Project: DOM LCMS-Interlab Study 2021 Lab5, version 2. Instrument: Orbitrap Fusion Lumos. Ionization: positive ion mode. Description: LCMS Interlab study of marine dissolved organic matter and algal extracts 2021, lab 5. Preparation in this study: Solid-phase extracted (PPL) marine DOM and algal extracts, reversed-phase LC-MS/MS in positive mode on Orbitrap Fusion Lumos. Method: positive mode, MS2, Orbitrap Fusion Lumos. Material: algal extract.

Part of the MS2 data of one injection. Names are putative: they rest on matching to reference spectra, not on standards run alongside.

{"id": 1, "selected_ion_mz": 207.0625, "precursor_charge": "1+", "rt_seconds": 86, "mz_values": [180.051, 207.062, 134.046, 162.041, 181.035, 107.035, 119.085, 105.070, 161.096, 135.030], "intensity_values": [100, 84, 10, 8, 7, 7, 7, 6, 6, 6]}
Likely formula C7H6N6O2 ([M+H]+, ion C7H7N6O2+). Estimated probability 0.99.
Peak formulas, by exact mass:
- 207.062: C7H7N6O2+ precursor
- 180.051: C6H6N5O2+
- 162.041: C6H4N5O+
- 135.030: C5H3N4O+
- 134.046: C5H4N5+
- 107.035: C4H3N4+
Possible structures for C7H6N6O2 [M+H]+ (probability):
- 2-amino-4-oxo-3H-pteridine-7-carboxamide, NC(=O)c1cnc2c(=O)[nH]c(N)nc2n1, p=8%
- NC(=O)c1cnc2[nH]c(N)nc(=O)c2n1 (in silico), p=8%
- none of these, p=84%

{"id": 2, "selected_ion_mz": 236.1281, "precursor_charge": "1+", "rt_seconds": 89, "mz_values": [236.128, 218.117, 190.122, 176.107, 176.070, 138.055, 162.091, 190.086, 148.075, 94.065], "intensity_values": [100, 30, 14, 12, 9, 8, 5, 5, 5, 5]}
Likely formula C13H17NO3 ([M+H]+, ion C13H18NO3+). Estimated probability 0.84.
Peak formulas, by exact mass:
- 236.128: C13H18NO3+ precursor
- 218.117: C13H16NO2+
- 190.122: C12H16NO+
- 190.086: C11H12NO2+
- 176.107: C11H14NO+
- 176.070: C10H10NO2+
- 162.091: C10H12NO+
- 148.075: C9H10NO+
- 138.055: C7H8NO2+
- 94.065: C6H8N+

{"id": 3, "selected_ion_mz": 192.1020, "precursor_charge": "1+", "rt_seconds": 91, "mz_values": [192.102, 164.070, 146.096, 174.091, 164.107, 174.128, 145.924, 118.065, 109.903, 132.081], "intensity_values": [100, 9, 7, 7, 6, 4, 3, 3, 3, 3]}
The ion is C11H14NO2+. Estimated probability 0.96.
Peak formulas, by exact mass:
- 192.102: C11H14NO2+ precursor
- 174.091: C11H12NO+
- 164.107: C10H14NO+
- 164.070: C9H10NO2+
- 146.096: C10H12N+
- 132.081: C9H10N+
- 118.065: C8H8N+

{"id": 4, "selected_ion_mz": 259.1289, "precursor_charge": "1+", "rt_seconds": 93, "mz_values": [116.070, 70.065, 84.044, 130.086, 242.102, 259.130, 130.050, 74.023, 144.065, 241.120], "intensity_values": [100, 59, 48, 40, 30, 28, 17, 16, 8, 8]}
Likely formula C11H18N2O5 ([M+H]+, ion C11H19N2O5+). Class: Carboxylic acids and derivatives. Estimated probability 0.96.
Peak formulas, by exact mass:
- 259.130: C11H19N2O5+ precursor
- 242.102: C11H16NO5+
- 144.065: C6H10NO3+
- 130.086: C6H12NO2+
- 130.050: C5H8NO3+
- 116.070: C5H10NO2+
- 84.044: C4H6NO+
- 74.023: C2H4NO2+
- 70.065: C4H8N+

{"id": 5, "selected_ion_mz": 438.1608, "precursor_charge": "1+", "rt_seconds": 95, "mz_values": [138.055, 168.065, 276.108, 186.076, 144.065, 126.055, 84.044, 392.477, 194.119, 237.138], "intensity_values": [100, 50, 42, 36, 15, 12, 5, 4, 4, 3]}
The ion is C17H28NO12+. Estimated probability 1.00.
Peak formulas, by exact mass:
- 276.108: C11H18NO7+
- 186.076: C8H12NO4+
- 168.065: C8H10NO3+
- 144.065: C6H10NO3+
- 138.055: C7H8NO2+
- 126.055: C6H8NO2+
- 84.044: C4H6NO+

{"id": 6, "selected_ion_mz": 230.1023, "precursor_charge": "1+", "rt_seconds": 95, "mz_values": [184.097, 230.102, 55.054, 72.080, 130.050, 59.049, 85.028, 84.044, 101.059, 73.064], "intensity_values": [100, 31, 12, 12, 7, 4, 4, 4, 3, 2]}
Likely formula C10H15NO5 ([M+H]+, ion C10H16NO5+). Estimated probability 0.82.
Peak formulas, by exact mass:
- 230.102: C10H16NO5+ precursor
- 184.097: C9H14NO3+
- 130.050: C5H8NO3+
- 85.028: C4H5O2+
- 84.044: C4H6NO+
- 72.080: C4H10N+
- 59.049: C3H7O+
- 55.054: C4H7+
Possible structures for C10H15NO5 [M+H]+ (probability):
- CC(C)C(C(=O)O)N1C(=O)CCC1C(=O)O (in silico), p=16%
- CC(C)C(C(=O)O)N1CC(C(=O)O)CC1=O, p=5%
- none of these, p=79%

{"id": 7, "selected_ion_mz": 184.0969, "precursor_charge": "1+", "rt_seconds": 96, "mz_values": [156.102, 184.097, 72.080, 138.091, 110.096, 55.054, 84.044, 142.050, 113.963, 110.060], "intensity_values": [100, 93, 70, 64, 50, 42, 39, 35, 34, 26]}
The ion is C9H14NO3+. Class: Carboxylic acids and derivatives. May be an in-source fragment. Estimated probability 1.00.
Peak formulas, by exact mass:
- 184.097: C9H14NO3+ precursor
- 156.102: C8H14NO2+
- 142.050: C6H8NO3+
- 138.091: C8H12NO+
- 110.096: C7H12N+
- 110.060: C6H8NO+
- 84.044: C4H6NO+
- 72.080: C4H10N+
- 55.054: C4H7+

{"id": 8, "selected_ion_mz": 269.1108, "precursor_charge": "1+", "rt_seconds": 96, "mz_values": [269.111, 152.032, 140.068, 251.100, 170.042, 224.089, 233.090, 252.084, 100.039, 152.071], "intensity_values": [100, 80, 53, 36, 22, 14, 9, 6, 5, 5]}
Likely formula C10H18N2O5 ([M+Na]+, ion C10H18N2NaO5+). Estimated probability 0.95.
Peak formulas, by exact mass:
- 269.111: C10H18N2NaO5+ precursor
- 252.084: C10H15NNaO5+
- 251.100: C10H16N2NaO4+
- 224.089: C9H15NNaO4+
- 170.042: C5H9NNaO4+
- 152.071: C8H10NO2+
- 152.032: C5H7NNaO3+
- 140.068: C5H11NNaO2+
- 100.039: C4H6NO2+
Possible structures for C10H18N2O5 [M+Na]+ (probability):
- gamma-glutamylvaline, CC(C)C(NC(=O)CCC(N)C(=O)O)C(=O)O, p=9%
- CC(C)C(N)C(=O)OC(=O)CCC(N)C(=O)O, p=7%
- none of these, p=84%

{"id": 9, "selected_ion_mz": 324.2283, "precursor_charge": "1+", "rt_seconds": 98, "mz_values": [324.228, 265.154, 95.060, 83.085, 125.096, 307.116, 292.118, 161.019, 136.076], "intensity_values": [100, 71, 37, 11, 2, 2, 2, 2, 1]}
Precursor ion composition C17H30N3O3+; no structure assigned.
Peak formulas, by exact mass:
- 324.228: C17H30N3O3+ precursor
- 265.154: C14H21N2O3+
- 95.060: C5H7N2+
- 83.085: C6H11+

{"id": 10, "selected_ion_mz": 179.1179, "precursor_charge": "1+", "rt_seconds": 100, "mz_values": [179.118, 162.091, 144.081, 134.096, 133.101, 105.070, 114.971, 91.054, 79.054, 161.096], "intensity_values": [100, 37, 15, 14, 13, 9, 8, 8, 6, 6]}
The ion is C10H15N2O+. Estimated probability 0.99.
Peak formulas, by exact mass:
- 179.118: C10H15N2O+ precursor
- 162.091: C10H12NO+
- 144.081: C10H10N+
- 134.096: C9H12N+
- 105.070: C8H9+
- 91.054: C7H7+
- 79.054: C6H7+

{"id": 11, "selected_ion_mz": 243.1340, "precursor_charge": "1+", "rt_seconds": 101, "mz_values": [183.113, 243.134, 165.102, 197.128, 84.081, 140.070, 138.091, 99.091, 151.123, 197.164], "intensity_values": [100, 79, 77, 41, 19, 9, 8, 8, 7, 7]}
The ion is C11H19N2O4+. Estimated probability 0.99.
Peak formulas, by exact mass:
- 243.134: C11H19N2O4+ precursor
- 197.128: C10H17N2O2+
- 183.113: C9H15N2O2+
- 165.102: C9H13N2O+
- 151.123: C9H15N2+
- 140.070: C7H10NO2+
- 138.091: C8H12NO+
- 99.091: C5H11N2+
- 84.081: C5H10N+

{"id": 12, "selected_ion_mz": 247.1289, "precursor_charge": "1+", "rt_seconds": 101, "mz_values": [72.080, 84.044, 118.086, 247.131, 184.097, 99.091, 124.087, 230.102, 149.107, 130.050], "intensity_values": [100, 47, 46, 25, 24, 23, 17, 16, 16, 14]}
Likely formula C10H18N2O5 ([M+H]+, ion C10H19N2O5+). Estimated probability 0.92.
Peak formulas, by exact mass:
- 230.102: C10H16NO5+
- 184.097: C9H14NO3+
- 149.107: C9H13N2+
- 130.050: C5H8NO3+
- 118.086: C5H12NO2+
- 99.091: C5H11N2+
- 84.044: C4H6NO+
- 72.080: C4H10N+
Possible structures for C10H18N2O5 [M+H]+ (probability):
- gamma-glutamylvaline, CC(C)C(NC(=O)CCC(N)C(=O)O)C(=O)O, p=29%
- 2-amino-5-[[(1S)-1-carboxybutyl]amino]-5-oxopentanoic acid, CCCC(NC(=O)CCC(N)C(=O)O)C(=O)O, p=25%
- none of these, p=46%

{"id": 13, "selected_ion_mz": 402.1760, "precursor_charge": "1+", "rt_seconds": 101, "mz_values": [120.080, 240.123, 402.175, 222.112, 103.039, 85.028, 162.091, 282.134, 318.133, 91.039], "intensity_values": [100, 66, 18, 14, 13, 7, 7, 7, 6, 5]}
The ion is C18H28NO9+. Estimated probability 1.00.
Peak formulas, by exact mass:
- 402.175: C18H28NO9+ precursor
- 318.133: C17H20NO5+
- 282.134: C14H20NO5+
- 240.123: C12H18NO4+
- 222.112: C12H16NO3+
- 162.091: C10H12NO+
- 120.080: C8H10N+
- 103.039: C4H7O3+
- 91.039: C3H7O3+
- 85.028: C4H5O2+

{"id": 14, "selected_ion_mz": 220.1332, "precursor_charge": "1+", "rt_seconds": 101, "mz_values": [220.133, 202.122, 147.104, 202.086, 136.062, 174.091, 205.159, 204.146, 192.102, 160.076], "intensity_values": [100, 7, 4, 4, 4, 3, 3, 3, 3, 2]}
The ion is C13H18NO2+. Estimated probability 0.98.
Peak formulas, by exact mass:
- 220.133: C13H18NO2+ precursor
- 202.122: C13H16NO+
- 192.102: C11H14NO2+
- 174.091: C11H12NO+
- 160.076: C10H10NO+
- 147.104: C10H13N+•

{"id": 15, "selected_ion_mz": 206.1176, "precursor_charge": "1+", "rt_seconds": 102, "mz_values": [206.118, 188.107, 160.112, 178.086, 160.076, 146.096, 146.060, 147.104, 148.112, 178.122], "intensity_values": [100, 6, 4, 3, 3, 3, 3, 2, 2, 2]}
The ion is C12H16NO2+. Estimated probability 0.91.
Peak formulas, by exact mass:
- 206.118: C12H16NO2+ precursor
- 188.107: C12H14NO+
- 178.122: C11H16NO+
- 178.086: C10H12NO2+
- 160.112: C11H14N+
- 160.076: C10H10NO+
- 148.112: C10H14N+
- 147.104: C10H13N+•
- 146.096: C10H12N+
- 146.060: C9H8NO+

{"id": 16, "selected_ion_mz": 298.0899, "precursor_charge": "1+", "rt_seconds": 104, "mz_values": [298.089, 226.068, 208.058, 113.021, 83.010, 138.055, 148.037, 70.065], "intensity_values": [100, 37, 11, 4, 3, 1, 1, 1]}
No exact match. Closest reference: N-Acetylmuramic Acid, CC(=O)NC1C(O)OC(CO)C(O)C1OC(C)C(=O)O ([M+Na]+ 316.1003), shifted by -18.0106 (-H2O). That gives C11H17NNaO7+. The formula is firmer than the structure.
Peak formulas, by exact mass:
- 298.089: C11H17NNaO7+ precursor
- 226.068: C8H13NNaO5+
- 208.058: C8H11NNaO4+
- 148.037: C6H7NNaO2+
- 138.055: C7H8NO2+
- 113.021: C3H6NaO3+
- 83.010: C2H4NaO2+
- 70.065: C4H8N+

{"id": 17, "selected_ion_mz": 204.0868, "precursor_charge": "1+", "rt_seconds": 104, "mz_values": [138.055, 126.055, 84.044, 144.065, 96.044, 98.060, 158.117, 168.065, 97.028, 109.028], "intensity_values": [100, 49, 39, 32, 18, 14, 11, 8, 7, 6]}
The ion is C8H14NO5+. Class: Organooxygen compounds. May be an in-source fragment. Estimated probability 1.00.
Peak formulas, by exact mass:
- 168.065: C8H10NO3+
- 144.065: C6H10NO3+
- 138.055: C7H8NO2+
- 126.055: C6H8NO2+
- 109.028: C6H5O2+
- 98.060: C5H8NO+
- 97.028: C5H5O2+
- 96.044: C5H6NO+
- 84.044: C4H6NO+

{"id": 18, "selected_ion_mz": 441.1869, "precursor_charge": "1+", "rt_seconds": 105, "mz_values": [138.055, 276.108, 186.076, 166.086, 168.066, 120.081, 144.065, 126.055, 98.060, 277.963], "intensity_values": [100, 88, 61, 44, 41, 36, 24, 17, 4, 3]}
Likely formula C20H28N2O9 ([M+H]+, ion C20H29N2O9+). Estimated probability 1.00.
Peak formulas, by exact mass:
- 276.108: C11H18NO7+
- 186.076: C8H12NO4+
- 168.066: C8H10NO3+
- 166.086: C9H12NO2+
- 144.065: C6H10NO3+
- 138.055: C7H8NO2+
- 126.055: C6H8NO2+
- 120.081: C8H10N+

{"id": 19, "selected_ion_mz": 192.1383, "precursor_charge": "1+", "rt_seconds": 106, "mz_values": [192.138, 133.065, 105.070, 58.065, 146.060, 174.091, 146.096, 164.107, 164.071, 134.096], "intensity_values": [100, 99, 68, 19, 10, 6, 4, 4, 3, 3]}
The ion is C12H18NO+. Estimated probability 1.00.
Peak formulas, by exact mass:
- 192.138: C12H18NO+ precursor
- 146.096: C10H12N+
- 133.065: C9H9O+
- 105.070: C8H9+
- 58.065: C3H8N+
Possible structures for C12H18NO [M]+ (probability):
- (4-acetylphenyl)methyl-trimethylazanium, CC(=O)c1ccc(C[N+](C)(C)C)cc1, p=45%
- none of these, p=55%

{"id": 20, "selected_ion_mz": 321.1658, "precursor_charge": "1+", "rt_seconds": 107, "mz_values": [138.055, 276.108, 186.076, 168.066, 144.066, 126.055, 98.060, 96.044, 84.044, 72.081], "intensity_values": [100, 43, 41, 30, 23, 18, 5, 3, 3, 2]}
The ion is C13H25N2O7+. Estimated probability 1.00.
Peak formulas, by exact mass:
- 276.108: C11H18NO7+
- 186.076: C8H12NO4+
- 168.066: C8H10NO3+
- 144.066: C6H10NO3+
- 138.055: C7H8NO2+
- 126.055: C6H8NO2+
- 98.060: C5H8NO+

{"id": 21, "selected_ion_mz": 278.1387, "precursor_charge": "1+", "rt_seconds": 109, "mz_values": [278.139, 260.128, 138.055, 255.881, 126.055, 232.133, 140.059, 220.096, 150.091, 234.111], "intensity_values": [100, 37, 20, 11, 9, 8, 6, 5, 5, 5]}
The ion is C15H20NO4+. Estimated probability 0.96.
Peak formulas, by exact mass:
- 278.139: C15H20NO4+ precursor
- 260.128: C15H18NO3+
- 234.111: C13H16NO3+
- 232.133: C14H18NO2+
- 220.096: C12H14NO3+
- 150.091: C9H12NO+
- 138.055: C7H8NO2+
- 126.055: C6H8NO2+

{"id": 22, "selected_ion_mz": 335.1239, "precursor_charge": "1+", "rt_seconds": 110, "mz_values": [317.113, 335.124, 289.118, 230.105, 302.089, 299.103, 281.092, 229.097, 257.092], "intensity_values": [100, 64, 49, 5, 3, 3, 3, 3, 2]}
Likely formula C16H18N2O6 ([M+H]+, ion C16H19N2O6+). Estimated probability 0.96.
Peak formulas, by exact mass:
- 335.124: C16H19N2O6+ precursor
- 317.113: C16H17N2O5+
- 289.118: C15H17N2O4+

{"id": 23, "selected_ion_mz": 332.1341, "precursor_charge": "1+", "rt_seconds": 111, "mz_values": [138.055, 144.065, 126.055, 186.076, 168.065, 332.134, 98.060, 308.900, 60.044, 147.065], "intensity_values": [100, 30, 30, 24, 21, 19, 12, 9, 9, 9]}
The ion is C14H22NO8+. Estimated probability 1.00.
Peak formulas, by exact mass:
- 332.134: C14H22NO8+ precursor
- 186.076: C8H12NO4+
- 168.065: C8H10NO3+
- 147.065: C6H11O4+
- 144.065: C6H10NO3+
- 138.055: C7H8NO2+
- 126.055: C6H8NO2+
- 98.060: C5H8NO+
- 60.044: C2H6NO+

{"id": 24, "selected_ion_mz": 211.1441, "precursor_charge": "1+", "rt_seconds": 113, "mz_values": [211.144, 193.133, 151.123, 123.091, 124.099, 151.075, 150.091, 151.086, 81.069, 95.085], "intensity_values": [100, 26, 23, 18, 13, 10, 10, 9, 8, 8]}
The ion is C11H19N2O2+. Estimated probability 1.00.
Peak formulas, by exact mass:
- 211.144: C11H19N2O2+ precursor
- 193.133: C11H17N2O+
- 151.123: C9H15N2+
- 151.086: C8H11N2O+
- 151.075: C9H11O2+
- 150.091: C9H12NO+
- 123.091: C7H11N2+
- 95.085: C7H11+
- 81.069: C6H9+

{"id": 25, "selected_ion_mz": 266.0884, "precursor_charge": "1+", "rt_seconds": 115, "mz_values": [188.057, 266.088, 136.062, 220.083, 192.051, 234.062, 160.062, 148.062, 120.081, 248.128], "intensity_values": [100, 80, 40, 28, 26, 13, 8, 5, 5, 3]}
Likely formula C10H11N5O4 ([M+H]+, ion C10H12N5O4+). Class: Carboxylic acids and derivatives. Estimated probability 0.96.
Peak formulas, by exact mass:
- 266.088: C10H12N5O4+ precursor
- 234.062: C9H8N5O3+
- 220.083: C9H10N5O2+
- 192.051: C7H6N5O2+
- 188.057: C8H6N5O+
- 160.062: C7H6N5+
- 148.062: C6H6N5+
- 136.062: C5H6N5+
- 120.081: C8H10N+
Possible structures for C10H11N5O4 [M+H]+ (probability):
- COC(=O)CC(Nc1ncnc2nc[nH]c12)C(=O)O (in silico), p=10%
- 2-(7H-purin-6-ylamino)pentanedioic acid, O=C(O)CCC(Nc1ncnc2nc[nH]c12)C(=O)O, p=4%
- none of these, p=86%

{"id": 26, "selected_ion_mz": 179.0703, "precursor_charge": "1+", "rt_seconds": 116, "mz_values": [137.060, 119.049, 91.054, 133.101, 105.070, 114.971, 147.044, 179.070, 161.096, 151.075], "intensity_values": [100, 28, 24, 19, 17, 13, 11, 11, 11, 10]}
The ion is C10H11O3+. Estimated probability 1.00.
Peak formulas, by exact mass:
- 179.070: C10H11O3+ precursor
- 151.075: C9H11O2+
- 147.044: C9H7O2+
- 137.060: C8H9O2+
- 119.049: C8H7O+
- 105.070: C8H9+
- 91.054: C7H7+
Possible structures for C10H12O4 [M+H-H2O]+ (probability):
- 4Hydroxy3MEthoxyPhenylPropionic acid, COc1cc(CCC(=O)O)ccc1O, p=27%
- COc1ccc(CCC(=O)O)cc1O, p=9%
- none of these, p=64%

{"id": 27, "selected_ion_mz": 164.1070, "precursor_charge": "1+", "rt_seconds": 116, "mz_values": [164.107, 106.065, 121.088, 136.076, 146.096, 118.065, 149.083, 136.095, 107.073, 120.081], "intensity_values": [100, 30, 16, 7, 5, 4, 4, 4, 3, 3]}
The ion is C10H14NO+. Estimated probability 0.99.
Peak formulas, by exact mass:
- 164.107: C10H14NO+ precursor
- 149.083: C9H11NO+•
- 146.096: C10H12N+
- 136.076: C8H10NO+
- 121.088: C8H11N+•
- 120.081: C8H10N+
- 118.065: C8H8N+
- 107.073: C7H9N+•
- 106.065: C7H8N+

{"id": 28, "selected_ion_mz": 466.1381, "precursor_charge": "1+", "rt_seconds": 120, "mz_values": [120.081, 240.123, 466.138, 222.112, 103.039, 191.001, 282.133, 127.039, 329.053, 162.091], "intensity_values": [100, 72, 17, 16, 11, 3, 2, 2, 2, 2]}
Ion formula probably C18H28NO11S+. Estimated probability 0.65.
Peak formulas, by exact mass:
- 466.138: C18H28NO11S+ precursor
- 240.123: C12H18NO4+
- 222.112: C12H16NO3+
- 120.081: C8H10N+
- 103.039: C4H7O3+

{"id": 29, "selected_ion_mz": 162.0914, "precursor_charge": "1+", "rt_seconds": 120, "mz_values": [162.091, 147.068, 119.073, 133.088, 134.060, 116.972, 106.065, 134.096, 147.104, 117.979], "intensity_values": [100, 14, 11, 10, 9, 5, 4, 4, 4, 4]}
The ion is C10H12NO+. Estimated probability 0.99.
Peak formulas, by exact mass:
- 162.091: C10H12NO+ precursor
- 147.068: C9H9NO+•
- 134.096: C9H12N+
- 134.060: C8H8NO+
- 119.073: C8H9N+•
- 106.065: C7H8N+

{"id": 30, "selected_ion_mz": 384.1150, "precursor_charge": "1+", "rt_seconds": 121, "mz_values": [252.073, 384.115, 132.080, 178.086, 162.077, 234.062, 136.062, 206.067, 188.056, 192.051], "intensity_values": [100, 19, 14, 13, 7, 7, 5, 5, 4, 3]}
C14H17N5O8, seen as [M+H]+. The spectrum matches S-N6-succinyladenosine, O=C(O)CC(Nc1ncnc2c1ncn2C1OC(CO)C(O)C1O)C(=O)O (MSI level 2).
Peak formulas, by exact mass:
- 384.115: C14H18N5O8+ precursor
- 252.073: C9H10N5O4+ (*n1cnc2c(NC(CC(=O)O)C(=O)O)ncnc21)
- 234.062: C9H8N5O3+
- 206.067: C8H8N5O2+
- 192.051: C7H6N5O2+
- 188.056: C8H6N5O+
- 162.077: C7H8N5+
- 136.062: C5H6N5+ protonated adenine
